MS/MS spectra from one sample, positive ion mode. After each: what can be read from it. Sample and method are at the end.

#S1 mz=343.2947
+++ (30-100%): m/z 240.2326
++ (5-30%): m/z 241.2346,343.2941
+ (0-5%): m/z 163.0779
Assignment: The ion is C19H39N2O3+. Class: Carboxylic acids and derivatives. Estimated probability 1.00. Eluted at 4.6 min.
Peaks:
  240.2326 C15H30NO+
  343.2941 C19H39N2O3+ precursor

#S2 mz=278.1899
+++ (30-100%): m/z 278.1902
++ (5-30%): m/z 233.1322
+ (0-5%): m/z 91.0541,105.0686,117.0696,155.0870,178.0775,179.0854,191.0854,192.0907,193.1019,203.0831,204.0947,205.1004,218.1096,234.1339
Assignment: The ion is C20H24N+. Class: Dibenzocycloheptenes. Estimated probability 1.00. Eluted at 4.1 min.
Peaks:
  91.0541 C7H7+
  105.0686 C8H9+
  117.0696 C9H9+
  179.0854 C14H11+
  191.0854 C15H11+
  205.1004 C16H13+
  233.1322 C18H17+
  278.1902 C20H24N+ precursor

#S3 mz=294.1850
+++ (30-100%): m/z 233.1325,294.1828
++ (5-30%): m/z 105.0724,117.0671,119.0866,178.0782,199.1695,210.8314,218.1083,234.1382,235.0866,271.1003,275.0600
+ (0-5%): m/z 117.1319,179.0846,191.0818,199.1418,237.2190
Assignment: The ion is C20H24NO+. Class: Dibenzocycloheptenes. Estimated probability 0.94. Eluted at 4.2 min.
Peaks:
  119.0866 C9H11+
  179.0846 C14H11+
  233.1325 C18H17+
  294.1828 C20H24NO+ precursor

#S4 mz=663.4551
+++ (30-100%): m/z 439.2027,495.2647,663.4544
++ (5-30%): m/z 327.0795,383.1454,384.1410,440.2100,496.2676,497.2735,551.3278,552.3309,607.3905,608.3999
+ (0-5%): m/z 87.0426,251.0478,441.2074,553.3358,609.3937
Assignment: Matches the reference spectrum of Tris(2,4-di-tert-butylphenyl)phosphate. Formula C42H63O4P, ion [M+H]+, structure CC(C)(C)c1ccc(OP(=O)(Oc2ccc(C(C)(C)C)cc2C(C)(C)C)Oc2ccc(C(C)(C)C)cc2C(C)(C)C)c(C(C)(C)C)c1. Regioisomers cannot be ruled out by MS2. Eluted at 9.2 min.
Peaks:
  439.2027 C26H32O4P+
  495.2647 C30H40O4P+
  551.3278 C34H48O4P+
  607.3905 C38H56O4P+
  663.4544 C42H64O4P+ precursor

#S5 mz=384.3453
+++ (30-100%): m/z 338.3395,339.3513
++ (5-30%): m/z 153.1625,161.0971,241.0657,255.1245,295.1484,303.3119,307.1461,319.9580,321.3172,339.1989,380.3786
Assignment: The ion is C23H46NO3+. Estimated probability 0.94. Eluted at 7.7 min.
Peaks:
  153.1625 C11H21+
  161.0971 C11H13O+
  321.3172 C22H41O+
  338.3395 C22H44NO+

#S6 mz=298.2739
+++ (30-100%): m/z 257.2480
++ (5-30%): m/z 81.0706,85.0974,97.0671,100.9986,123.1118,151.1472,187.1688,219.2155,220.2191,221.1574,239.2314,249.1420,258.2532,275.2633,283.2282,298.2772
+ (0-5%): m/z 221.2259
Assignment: The ion is C18H36NO2+. Estimated probability 0.95. Eluted at 7.6 min.
Peaks:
  81.0706 C6H9+
  151.1472 C11H19+
  187.1688 C11H23O2+
  221.2259 C16H29+
  257.2480 C16H33O2+

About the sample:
Instrument: maXis
Run type: blank
Study: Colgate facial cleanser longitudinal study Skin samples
